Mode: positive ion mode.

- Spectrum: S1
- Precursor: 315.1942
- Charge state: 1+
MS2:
45.032 | 11
55.054 | 55 = C4H7+
69.067 | 35
75.903 | 7
79.054 | 29 = C6H7+
81.033 | 38 = C5H5O+
81.070 | 50 = C6H9+
91.054 | 100 = C7H7+
105.035 | 36
105.070 | 41 = C8H9+
107.083 | 8
131.048 | 31
133.102 | 23
137.097 | 26 = C9H13O+
145.100 | 8
149.058 | 38
149.095 | 28
154.077 | 13 = C12H10+•
157.097 | 6
162.072 | 5
163.108 | 8
165.084 | 53
169.098 | 24
170.108 | 30
177.091 | 44 = C11H13O2+
183.114 | 9
191.104 | 24
199.147 | 17
201.127 | 7 = C14H17O+
209.129 | 13
217.123 | 14 = C14H17O2+ (C6H10O lost)
226.101 | 10
228.110 | 14
264.148 | 50
279.175 | 46 = C20H23O+ (2 H2O lost)
315.193 | 15 = precursor
//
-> The ion is C20H27O3+. Eluted at 12.7 min.

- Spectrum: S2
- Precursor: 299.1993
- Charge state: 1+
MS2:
55.017 | 14 = C3H3O+
55.054 | 27 = C4H7+
69.032 | 35
79.052 | 14
91.054 | 100 = C7H7+
95.085 | 47 = C7H11+
95.123 | 6
105.069 | 65 = C8H9+
107.084 | 50
119.087 | 67 = C9H11+
119.122 | 6
123.080 | 26 = C8H11O+
128.059 | 15
131.085 | 8 = C10H11+
135.117 | 42 = C10H15+
137.093 | 14
143.083 | 51
156.091 | 9
157.099 | 52
159.078 | 17
159.115 | 13
159.126 | 6
169.101 | 38 = C13H13+
181.102 | 34 = C14H13+
183.081 | 9 = C13H11O+
183.118 | 21
185.129 | 5
187.111 | 11
189.091 | 10 = C12H13O2+
202.096 | 13
211.108 | 35
225.129 | 7
225.162 | 10
238.170 | 30
239.142 | 50
241.121 | 33 = C16H17O2+ (C4H10 lost)
//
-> The ion is C20H27O2+. Eluted at 12.9 min.

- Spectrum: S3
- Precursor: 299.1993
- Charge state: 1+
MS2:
59.049 | 27 = C3H7O+
67.055 | 95 = C5H7+
69.070 | 78 = C5H9+
79.056 | 26
83.049 | 34 = C5H7O+
95.086 | 94 = C7H11+
105.070 | 100 = C8H9+
106.074 | 19
109.065 | 69 = C7H9O+
111.079 | 45
115.055 | 38 = C9H7+
119.084 | 38
121.098 | 17
133.102 | 80 = C10H13+
151.078 | 14
152.059 | 34
155.084 | 52
161.092 | 22
169.097 | 45
171.080 | 47 = C12H11O+
171.116 | 89 = C13H15+
173.096 | 82 = C12H13O+
175.110 | 25
181.063 | 33
181.100 | 92 = C14H13+
183.115 | 64
187.145 | 36
197.127 | 49
198.102 | 39
205.099 | 38
211.147 | 94
213.126 | 25
223.107 | 17
223.148 | 37 = C17H19+ (C3H8O2 lost)
229.157 | 24
243.173 | 12
//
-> The ion is C20H27O2+. Eluted at 12.9 min.
Possible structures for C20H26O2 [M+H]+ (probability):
- Norethynodrel, C#CC1(O)CCC2C3CCC4=C(CCC(=O)C4)C3CCC21C 0.06
- Norethindrone, C#CC1(O)CCC2C3CCC4=CC(=O)CCC4C3CCC21C 0.04
- C#CC12CCC3C4CCC(=O)C=C4CCC3C1CCC2(C)O 0.03
- not listed 0.87

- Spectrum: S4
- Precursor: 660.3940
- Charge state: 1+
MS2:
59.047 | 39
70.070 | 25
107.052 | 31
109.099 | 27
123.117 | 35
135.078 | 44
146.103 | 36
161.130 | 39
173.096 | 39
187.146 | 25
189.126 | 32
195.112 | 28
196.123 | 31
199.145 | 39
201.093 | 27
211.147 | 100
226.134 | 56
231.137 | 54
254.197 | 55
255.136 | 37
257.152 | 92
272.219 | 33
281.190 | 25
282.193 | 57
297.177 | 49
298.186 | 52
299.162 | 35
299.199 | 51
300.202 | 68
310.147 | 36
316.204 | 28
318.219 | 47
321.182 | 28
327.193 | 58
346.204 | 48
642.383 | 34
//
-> No confident match or formula. Eluted at 12.9 min.

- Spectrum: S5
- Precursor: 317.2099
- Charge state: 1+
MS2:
55.053 | 27
69.069 | 25
81.069 | 25
85.029 | 25 = C4H5O2+
85.066 | 83
91.055 | 16 = C7H7+
93.070 | 51 = C7H9+
98.114 | 14
105.070 | 54 = C8H9+
107.083 | 30
111.080 | 28 = C7H11O+
117.069 | 36 = C9H9+
119.085 | 100 = C9H11+
121.065 | 27 = C8H9O+
121.101 | 38 = C9H13+
123.117 | 32 = C9H15+
131.085 | 36 = C10H11+
133.099 | 31
135.080 | 34 = C9H11O+
139.109 | 14
148.088 | 23 = C10H12O+•
156.088 | 15
159.116 | 19 = C12H15+
161.134 | 33
163.070 | 17
165.092 | 32 = C10H13O2+
169.100 | 23
173.130 | 17
179.103 | 33
184.122 | 37
187.109 | 20
213.122 | 14
213.157 | 16
215.143 | 21 = C15H19O+
223.113 | 15
229.122 | 38 = C15H17O2+ (C5H12O lost)
//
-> The ion is C20H29O3+. Eluted at 13.0 min.
Possible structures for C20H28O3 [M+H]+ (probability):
- 5,6-epoxyretinoate, CC(C=CC12OC1(C)CCCC2(C)C)=CC=CC(C)=CC(=O)O 0.23
- hydroxyretinoate, CC(C=CC1=C(C)C(O)CCC1(C)C)=CC=CC(C)=CC(=O)O 0.08
- Petasin, C=C(C)C1CC2(C)C(=CC1=O)CCC(OC(=O)C(C)=CC)C2C 0.04
- not listed 0.65

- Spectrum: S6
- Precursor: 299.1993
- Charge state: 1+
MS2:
55.054 | 100 = C4H7+
67.053 | 24
69.033 | 26 = C4H5O+
69.071 | 67 = C5H9+
79.056 | 55
81.070 | 34 = C6H9+
83.050 | 34 = C5H7O+
91.052 | 26
105.069 | 69 = C8H9+
107.049 | 66 = C7H7O+
107.085 | 61 = C8H11+
119.084 | 49
129.070 | 27 = C10H9+
133.098 | 26
135.081 | 50 = C9H11O+
143.087 | 23
144.093 | 55 = C11H12+•
145.065 | 41 = C10H9O+
145.102 | 72 = C11H13+
147.078 | 24
155.084 | 27
167.086 | 19 = C13H11+
170.107 | 20
171.081 | 18 = C12H11O+
173.132 | 33 = C13H17+
175.111 | 57
179.084 | 23
187.108 | 24
196.126 | 33
199.147 | 18
201.123 | 22
210.100 | 19
211.147 | 20
215.141 | 38
216.114 | 30 = C14H16O2+•
284.174 | 30
//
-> The ion is C20H27O2+. Eluted at 13.0 min.
Possible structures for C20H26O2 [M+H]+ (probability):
- Norethindrone, C#CC1(O)CCC2C3CCC4=CC(=O)CCC4C3CCC21C 0.10
- not listed 0.90

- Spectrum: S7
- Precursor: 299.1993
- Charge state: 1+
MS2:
55.055 | 36 = C4H7+
67.055 | 37 = C5H7+
69.033 | 26 = C4H5O+
69.070 | 100 = C5H9+
77.039 | 59 = C6H5+
79.055 | 53 = C6H7+
91.055 | 55 = C7H7+
93.069 | 42 = C7H9+
95.087 | 27
105.070 | 20 = C8H9+
107.087 | 18
119.085 | 49 = C9H11+
123.079 | 46
133.100 | 19
142.076 | 29
143.084 | 21
155.082 | 56
161.094 | 55
167.091 | 35
170.110 | 16
171.081 | 21 = C12H11O+
181.102 | 65 = C14H13+
183.117 | 23 = C14H15+
185.132 | 64
195.118 | 44 = C15H15+
197.133 | 56 = C15H17+
199.146 | 30
201.090 | 28 = C13H13O2+ (C7H14 lost)
210.140 | 41 = C16H18+•
211.112 | 26 = C15H15O+ (C5H12O lost)
211.149 | 29 = C16H19+ (C4H8O2 lost)
215.180 | 23 = C16H23+ (C4H4O2 lost)
223.145 | 34
225.161 | 53
233.131 | 11
253.196 | 12 = C19H25+ (CH2O2 lost)
//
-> The ion is C20H27O2+. Eluted at 13.0 min.

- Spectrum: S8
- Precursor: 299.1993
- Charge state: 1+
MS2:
67.055 | 36 = C5H7+
69.071 | 99 = C5H9+
93.071 | 49 = C7H9+
95.084 | 21
105.070 | 65 = C8H9+
107.085 | 47 = C8H11+
119.084 | 27
131.087 | 25
133.099 | 24
135.117 | 27 = C10H15+
141.069 | 28
143.083 | 19
145.098 | 18
147.078 | 22
155.108 | 18
157.061 | 36
158.071 | 22
159.119 | 23
168.090 | 35
169.101 | 100 = C13H13+
171.115 | 23
172.123 | 18
183.117 | 48 = C14H15+
185.132 | 45 = C14H17+
188.119 | 33
189.090 | 21
194.107 | 19
197.096 | 27 = C14H13O+
197.134 | 24
201.088 | 25
210.141 | 18 = C16H18+•
211.110 | 25
213.164 | 20 = C16H21+ (C4H6O2 lost)
235.147 | 19
241.124 | 33
243.214 | 17
//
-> The ion is C20H27O2+. Eluted at 13.0 min.

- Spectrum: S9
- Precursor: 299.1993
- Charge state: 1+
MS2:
55.054 | 22 = C4H7+
57.069 | 68 = C4H9+
65.038 | 15 = C5H5+
79.054 | 31 = C6H7+
81.071 | 19 = C6H9+
83.049 | 16 = C5H7O+
83.086 | 17 = C6H11+
105.071 | 100 = C8H9+
107.049 | 16 = C7H7O+
107.085 | 41 = C8H11+
119.086 | 67 = C9H11+
119.105 | 20
121.101 | 20 = C9H13+
123.119 | 39
131.086 | 14 = C10H11+
133.102 | 24 = C10H13+
135.118 | 22 = C10H15+
141.068 | 25
145.100 | 11 = C11H13+
146.110 | 20
147.117 | 23 = C11H15+
149.094 | 16
155.085 | 30
157.065 | 12 = C11H9O+
157.100 | 21
158.072 | 33 = C11H10O+•
158.109 | 18 = C12H14+•
165.071 | 14
172.126 | 18
181.104 | 19
182.105 | 17
188.117 | 16
196.125 | 22 = C15H16+•
199.114 | 24
207.114 | 16
224.154 | 21
//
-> The ion is C20H27O2+. Eluted at 13.0 min.

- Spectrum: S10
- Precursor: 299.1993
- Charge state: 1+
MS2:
57.069 | 20 = C4H9+
67.054 | 31 = C5H7+
69.032 | 25
69.069 | 17 = C5H9+
81.069 | 81 = C6H9+
85.063 | 14
93.068 | 12
95.084 | 22
105.069 | 67 = C8H9+
117.069 | 7 = C9H9+
123.079 | 33
129.069 | 32
134.109 | 31 = C10H14+•
135.079 | 36
145.100 | 36
147.083 | 20
149.095 | 24 = C10H13O+
155.084 | 20
156.093 | 100 = C12H12+•
157.100 | 24
160.088 | 27 = C11H12O+•
168.094 | 22 = C13H12+•
170.067 | 25
170.197 | 8
171.116 | 25 = C13H15+
182.105 | 36
183.115 | 39
185.096 | 12 = C13H13O+
189.087 | 21
192.095 | 11
196.122 | 10
203.106 | 50 = C13H15O2+ (C7H12 lost)
209.131 | 26
223.112 | 7
225.128 | 7 = C16H17O+ (C4H10O lost)
235.148 | 34 = C18H19+ (C2H8O2 lost)
//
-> The ion is C20H27O2+. Eluted at 13.1 min.

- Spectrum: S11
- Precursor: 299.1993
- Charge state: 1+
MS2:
55.054 | 95 = C4H7+
67.055 | 24 = C5H7+
69.070 | 100 = C5H9+
81.069 | 54 = C6H9+
91.053 | 51 = C7H7+
93.070 | 71 = C7H9+
95.086 | 30 = C7H11+
107.047 | 31
107.085 | 45 = C8H11+
115.054 | 34 = C9H7+
119.047 | 20
119.086 | 63 = C9H11+
120.093 | 20 = C9H12+•
121.064 | 44
124.082 | 18
131.085 | 28
133.063 | 26
143.085 | 26 = C11H11+
145.100 | 53
154.076 | 23
155.085 | 61 = C12H11+
157.064 | 20 = C11H9O+
161.095 | 27 = C11H13O+
166.078 | 24 = C13H10+•
173.094 | 23
179.082 | 18
181.067 | 25
181.081 | 16
189.092 | 48 = C12H13O2+
196.124 | 23 = C15H16+•
208.123 | 36
215.103 | 32
230.128 | 18
238.137 | 34
256.145 | 22
299.202 | 31 = precursor
//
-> The ion is C20H27O2+. Eluted at 13.1 min.

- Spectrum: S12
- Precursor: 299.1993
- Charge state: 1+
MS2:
55.053 | 13 = C4H7+
57.071 | 10
67.054 | 25 = C5H7+
69.070 | 100 = C5H9+
77.039 | 12 = C6H5+
79.054 | 31 = C6H7+
81.069 | 17 = C6H9+
83.013 | 10 = C4H3O2+
83.049 | 10 = C5H7O+
91.055 | 12 = C7H7+
93.032 | 14
95.084 | 14
105.071 | 40 = C8H9+
107.050 | 18 = C7H7O+
107.086 | 34 = C8H11+
114.044 | 10
119.085 | 25 = C9H11+
128.059 | 11
130.078 | 25 = C10H10+•
133.100 | 15
135.078 | 10
135.115 | 20
141.070 | 12 = C11H9+
143.083 | 14
145.102 | 30 = C11H13+
147.115 | 17
158.071 | 17
171.117 | 14 = C13H15+
172.085 | 17
173.095 | 18
187.109 | 10
195.119 | 13
209.132 | 10 = C16H17+ (C4H10O2 lost)
241.124 | 11
241.156 | 13
253.156 | 19
//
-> The ion is C20H27O2+. Eluted at 13.1 min.

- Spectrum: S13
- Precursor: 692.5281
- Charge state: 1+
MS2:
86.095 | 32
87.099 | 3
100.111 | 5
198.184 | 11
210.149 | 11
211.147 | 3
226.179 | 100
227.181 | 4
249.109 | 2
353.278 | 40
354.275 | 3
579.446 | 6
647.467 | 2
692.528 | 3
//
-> No confident match or formula. Eluted at 13.1 min.

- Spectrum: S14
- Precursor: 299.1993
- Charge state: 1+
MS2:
57.070 | 19 = C4H9+
67.054 | 71 = C5H7+
69.070 | 91 = C5H9+
79.055 | 66 = C6H7+
81.070 | 57 = C6H9+
91.053 | 23 = C7H7+
93.069 | 36 = C7H9+
95.087 | 16
97.066 | 14 = C6H9O+
105.069 | 23 = C8H9+
107.086 | 100 = C8H11+
116.063 | 14 = C9H8+•
119.086 | 26 = C9H11+
130.077 | 23
133.063 | 20
145.101 | 31 = C11H13+
147.117 | 24 = C11H15+
151.073 | 13
157.064 | 16
158.070 | 28
159.081 | 26 = C11H11O+
163.145 | 18
169.101 | 19 = C13H13+
171.080 | 21 = C12H11O+
171.115 | 31
173.096 | 70 = C12H13O+
181.101 | 33 = C14H13+
189.093 | 14
193.100 | 18
196.089 | 26 = C14H12O+•
206.108 | 25
223.111 | 18
223.150 | 22
238.134 | 17
238.172 | 17 = C18H22+•
251.143 | 22 = C18H19O+ (C2H8O lost)
//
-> The ion is C20H27O2+. Eluted at 13.1 min.

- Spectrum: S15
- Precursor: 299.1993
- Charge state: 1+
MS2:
53.038 | 32 = C4H5+
55.054 | 46 = C4H7+
57.033 | 14 = C3H5O+
67.054 | 58 = C5H7+
69.071 | 84
77.039 | 26 = C6H5+
79.054 | 70 = C6H7+
81.069 | 49 = C6H9+
83.049 | 36 = C5H7O+
91.054 | 69 = C7H7+
93.070 | 67 = C7H9+
95.086 | 100 = C7H11+
105.069 | 49 = C8H9+
107.050 | 24 = C7H7O+
107.085 | 55 = C8H11+
117.070 | 12 = C9H9+
121.100 | 25 = C9H13+
129.070 | 16 = C10H9+
130.075 | 13
131.086 | 18 = C10H11+
142.076 | 25
143.084 | 25
145.101 | 80 = C11H13+
155.085 | 37 = C12H11+
157.102 | 16 = C12H13+
158.071 | 38
159.079 | 29
171.117 | 18 = C13H15+
173.095 | 62 = C12H13O+
183.080 | 16 = C13H11O+
187.114 | 18
198.139 | 15
210.102 | 18
211.113 | 18
211.147 | 15
223.145 | 13
//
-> The ion is C20H27O2+. Eluted at 13.2 min.
Possible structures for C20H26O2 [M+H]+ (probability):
- CC1CC2C3C(=O)C=C4C=CCCC4(C)C3CCC2(C)C1=O 0.30
- Norethindrone, C#CC1(O)CCC2C3CCC4=CC(=O)CCC4C3CCC21C 0.05
- C=C1CC2C3CCC(=O)C3(C)CCC2C2(C)CCC(=O)C=C12 0.04
- not listed 0.61

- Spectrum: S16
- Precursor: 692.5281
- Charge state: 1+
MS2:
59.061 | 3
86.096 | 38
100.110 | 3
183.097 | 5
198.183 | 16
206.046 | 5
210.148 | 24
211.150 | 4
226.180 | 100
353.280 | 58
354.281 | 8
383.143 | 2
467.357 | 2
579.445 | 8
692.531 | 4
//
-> Not annotated. Eluted at 13.2 min.

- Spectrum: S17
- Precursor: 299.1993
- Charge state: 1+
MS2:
55.054 | 47 = C4H7+
57.070 | 44 = C4H9+
67.054 | 77 = C5H7+
69.068 | 36
77.037 | 13
79.055 | 40 = C6H7+
91.054 | 17 = C7H7+
95.084 | 53
97.063 | 21
105.069 | 39 = C8H9+
115.050 | 13
116.060 | 23
117.070 | 26 = C9H9+
119.083 | 24
121.100 | 64
123.075 | 20
137.059 | 18
141.070 | 14 = C11H9+
142.077 | 17 = C11H10+•
145.101 | 93 = C11H13+
147.081 | 13 = C10H11O+
147.115 | 13
156.093 | 18 = C12H12+•
157.037 | 19
165.068 | 22
167.083 | 18
168.090 | 24
171.077 | 11
173.096 | 100 = C12H13O+
181.099 | 15
196.124 | 14 = C15H16+•
197.131 | 17
198.137 | 21
203.103 | 23
208.121 | 12
214.100 | 28
//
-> The ion is C20H27O2+. Eluted at 13.2 min.

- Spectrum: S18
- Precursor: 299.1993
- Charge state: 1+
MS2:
53.037 | 43
55.053 | 30
57.069 | 25 = C4H9+
59.050 | 55 = C3H7O+
69.070 | 100 = C5H9+
79.054 | 62 = C6H7+
81.071 | 93 = C6H9+
83.048 | 21 = C5H7O+
91.056 | 36
95.085 | 64 = C7H11+
107.049 | 36 = C7H7O+
107.085 | 73 = C8H11+
121.102 | 23 = C9H13+
123.081 | 37 = C8H11O+
133.066 | 27 = C9H9O+
133.101 | 24 = C10H13+
135.080 | 36 = C9H11O+
142.075 | 40
144.095 | 24
145.101 | 42 = C11H13+
151.076 | 22
157.101 | 27 = C12H13+
158.073 | 31 = C11H10O+•
158.108 | 28
159.116 | 62 = C12H15+
161.097 | 45 = C11H13O+
173.097 | 24 = C12H13O+
174.066 | 26
181.100 | 27 = C14H13+
182.105 | 31
183.079 | 52
187.147 | 25
213.124 | 50
223.147 | 21 = C17H19+ (C3H8O2 lost)
241.162 | 36
253.193 | 30
//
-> The ion is C20H27O2+. Eluted at 13.4 min.

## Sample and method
Organism: Sandwithia guyanensis
Mass spectrometer: 6520 Quadrupole Time-of-Flight LC/MS
Preparation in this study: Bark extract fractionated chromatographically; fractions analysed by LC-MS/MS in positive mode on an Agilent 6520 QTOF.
Study design: Untargeted LC-MS/MS profiling of a Sandwithia guyanensis bark extract and its chromatographic fractions. The runs are fractions of one extract, so no group comparison is designed.
Fraction: F14
Material: bark
Data set: Sandwithia guyanensis extract and fractions
